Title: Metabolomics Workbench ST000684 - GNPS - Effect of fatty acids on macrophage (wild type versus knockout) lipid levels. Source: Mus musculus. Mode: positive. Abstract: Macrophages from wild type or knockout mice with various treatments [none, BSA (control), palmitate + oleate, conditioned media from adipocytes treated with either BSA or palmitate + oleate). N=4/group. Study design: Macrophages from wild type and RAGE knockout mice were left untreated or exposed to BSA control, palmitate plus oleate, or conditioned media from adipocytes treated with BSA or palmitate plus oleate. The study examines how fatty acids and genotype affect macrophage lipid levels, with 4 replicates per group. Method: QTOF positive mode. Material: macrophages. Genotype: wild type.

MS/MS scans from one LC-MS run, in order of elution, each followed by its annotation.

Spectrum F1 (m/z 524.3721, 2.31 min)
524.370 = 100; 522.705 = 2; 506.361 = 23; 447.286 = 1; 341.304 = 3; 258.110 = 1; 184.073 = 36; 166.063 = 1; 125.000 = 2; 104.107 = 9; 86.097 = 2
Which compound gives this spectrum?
lysophosphatidylcholine; LPC 18:0; C26H54NO7P; [M+H]+.
Fragment ions: 86.097: C5H12N+ | 104.107: C5H14NO+ | 125.000: C2H6O4P+ | 184.073: C5H15NO4P+ | 341.304: C21H41O3+ (C5H14NO4P lost) | 506.361: C26H53NO6P+ (H2O lost) | 524.370: C26H55NO7P+ precursor

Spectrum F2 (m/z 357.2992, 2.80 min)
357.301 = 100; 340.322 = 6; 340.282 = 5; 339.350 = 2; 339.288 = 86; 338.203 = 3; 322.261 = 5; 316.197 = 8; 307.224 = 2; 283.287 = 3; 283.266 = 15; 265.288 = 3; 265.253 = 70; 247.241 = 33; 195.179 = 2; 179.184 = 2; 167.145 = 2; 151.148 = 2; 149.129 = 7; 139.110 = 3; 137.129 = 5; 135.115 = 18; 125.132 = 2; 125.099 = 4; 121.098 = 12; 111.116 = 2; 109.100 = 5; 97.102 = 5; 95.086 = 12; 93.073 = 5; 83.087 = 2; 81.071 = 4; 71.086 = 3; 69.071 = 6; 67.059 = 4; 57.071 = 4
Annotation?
C21H41O4+; most likely C21H40O4 as [M+H]+. No structure assigned. (p = 0.95).
Fragment ions: 69.071: C5H9+ | 81.071: C6H9+ | 95.086: C7H11+ | 97.102: C7H13+ | 109.100: C8H13+ | 247.241: C18H31+ (C3H10O4 lost) | 265.253: C18H33O+ (C3H8O3 lost) | 339.288: C21H39O3+ (H2O lost) | 357.301: C21H41O4+ precursor

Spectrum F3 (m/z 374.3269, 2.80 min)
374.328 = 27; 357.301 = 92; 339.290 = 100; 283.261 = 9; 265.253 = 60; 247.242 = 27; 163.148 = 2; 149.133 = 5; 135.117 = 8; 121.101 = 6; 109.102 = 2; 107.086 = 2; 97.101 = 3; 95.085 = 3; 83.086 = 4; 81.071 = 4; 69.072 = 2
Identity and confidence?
Lipid MG 18:1 (C21H40O4, [M+NH4]+); chains and positions are not fixed. (p = 0.91).
Fragment ions: 121.101: C9H13+ | 135.117: C10H15+ | 149.133: C11H17+ | 247.242: C18H31+ (C3H13NO4 lost) | 265.253: C18H33O+ (C3H11NO3 lost) | 283.261: C18H35O2+ (C3H9NO2 lost) | 339.290: C21H39O3+ (H2O + NH3 lost) | 357.301: C21H41O4+ (NH3 lost) | 374.328: C21H44NO4+ precursor

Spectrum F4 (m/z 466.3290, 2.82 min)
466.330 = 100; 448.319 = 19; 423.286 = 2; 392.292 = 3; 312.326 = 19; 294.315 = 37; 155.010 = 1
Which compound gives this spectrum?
C23H49NO6P+; most likely C23H48NO6P as [M+H]+. No structure assigned. (p = 0.98).
Fragment ions: 294.315: C20H40N+ (C3H9O6P lost) | 312.326: C20H42NO+ (C3H7O5P lost) | 392.292: C20H43NO4P+ (C3H6O2 lost) | 423.286: C21H44O6P+ (C2H5N lost) | 448.319: C23H47NO5P+ (H2O lost) | 466.330: C23H49NO6P+ precursor

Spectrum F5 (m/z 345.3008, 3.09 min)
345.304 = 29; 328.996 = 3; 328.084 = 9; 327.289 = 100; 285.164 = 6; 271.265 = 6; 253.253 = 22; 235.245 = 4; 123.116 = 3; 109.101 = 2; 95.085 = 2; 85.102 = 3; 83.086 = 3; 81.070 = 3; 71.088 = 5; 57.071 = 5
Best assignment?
Ion formula C20H41O4+; adduct and structure open. (p = 1.00).
Fragment ions: 253.253: C17H33O+ (C3H8O3 lost) | 271.265: C17H35O2+ (C3H6O2 lost) | 327.289: C20H39O3+ (H2O lost)

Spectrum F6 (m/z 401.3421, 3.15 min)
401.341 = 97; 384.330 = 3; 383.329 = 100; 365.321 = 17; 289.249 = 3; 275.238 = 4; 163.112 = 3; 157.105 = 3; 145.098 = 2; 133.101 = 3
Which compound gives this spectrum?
Ion formula C27H45O2+; adduct and structure open. (p = 1.00).
Fragment ions: 275.238: C19H31O+ (C8H14O lost) | 365.321: C27H41+ (2 H2O lost) | 383.329: C27H43O+ (H2O lost) | 401.341: C27H45O2+ precursor

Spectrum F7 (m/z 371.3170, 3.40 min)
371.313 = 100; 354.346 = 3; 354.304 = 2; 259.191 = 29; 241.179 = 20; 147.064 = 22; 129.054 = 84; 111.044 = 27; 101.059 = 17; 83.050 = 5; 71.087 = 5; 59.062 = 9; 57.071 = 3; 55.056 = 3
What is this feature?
Ion formula C22H43O4+; adduct and structure open. (p = 1.00).
Fragment ions: 83.050: C5H7O+ | 101.059: C5H9O2+ | 111.044: C6H7O2+ | 129.054: C6H9O3+ | 241.179: C14H25O3+ (C8H18O lost) | 259.191: C14H27O4+ (C8H16 lost) | 371.313: C22H43O4+ precursor

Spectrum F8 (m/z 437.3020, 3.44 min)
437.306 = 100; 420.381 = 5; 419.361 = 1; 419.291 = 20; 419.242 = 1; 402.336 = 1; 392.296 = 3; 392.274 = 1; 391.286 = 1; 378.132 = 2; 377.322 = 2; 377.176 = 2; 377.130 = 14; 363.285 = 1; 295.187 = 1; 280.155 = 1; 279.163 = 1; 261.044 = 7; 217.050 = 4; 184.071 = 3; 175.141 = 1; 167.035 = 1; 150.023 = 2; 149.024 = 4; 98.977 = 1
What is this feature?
No confident match or formula.

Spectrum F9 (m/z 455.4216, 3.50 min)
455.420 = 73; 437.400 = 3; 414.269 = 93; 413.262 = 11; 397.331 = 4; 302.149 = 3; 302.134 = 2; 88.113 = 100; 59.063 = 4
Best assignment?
Not annotated.

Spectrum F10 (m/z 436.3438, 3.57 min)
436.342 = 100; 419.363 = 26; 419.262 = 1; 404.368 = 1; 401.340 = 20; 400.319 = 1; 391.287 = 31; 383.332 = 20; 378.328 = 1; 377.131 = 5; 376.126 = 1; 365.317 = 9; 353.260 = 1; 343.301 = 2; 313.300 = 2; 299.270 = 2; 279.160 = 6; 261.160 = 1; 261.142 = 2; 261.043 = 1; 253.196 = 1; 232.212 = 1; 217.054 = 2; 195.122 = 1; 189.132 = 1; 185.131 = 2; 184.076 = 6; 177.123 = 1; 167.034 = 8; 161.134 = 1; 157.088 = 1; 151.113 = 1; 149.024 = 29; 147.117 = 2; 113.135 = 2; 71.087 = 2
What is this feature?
Unassigned.

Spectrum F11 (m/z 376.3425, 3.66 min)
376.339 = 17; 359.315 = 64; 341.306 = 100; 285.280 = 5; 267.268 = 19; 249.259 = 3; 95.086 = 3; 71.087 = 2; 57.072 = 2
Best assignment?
C21H46NO4+; most likely C21H42O4 as [M+NH4]+. No structure assigned. Likely class: Glycerolipids. (p = 1.00).
Fragment ions: 267.268: C18H35O+ (C3H11NO3 lost) | 285.280: C18H37O2+ (C3H9NO2 lost) | 341.306: C21H41O3+ (H2O + NH3 lost) | 359.315: C21H43O4+ (NH3 lost) | 376.339: C21H46NO4+ precursor

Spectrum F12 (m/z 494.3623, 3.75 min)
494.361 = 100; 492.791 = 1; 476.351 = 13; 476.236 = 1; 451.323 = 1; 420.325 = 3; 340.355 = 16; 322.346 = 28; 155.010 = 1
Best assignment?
Lipid LPE O-20:1 (C25H52NO6P, [M+H]+); chains and positions are not fixed. (p = 0.91).
Fragment ions: 322.346: C22H44N+ (C3H9O6P lost) | 340.355: C22H46NO+ (C3H7O5P lost) | 420.325: C22H47NO4P+ (C3H6O2 lost) | 476.351: C25H51NO5P+ (H2O lost) | 494.361: C25H53NO6P+ precursor
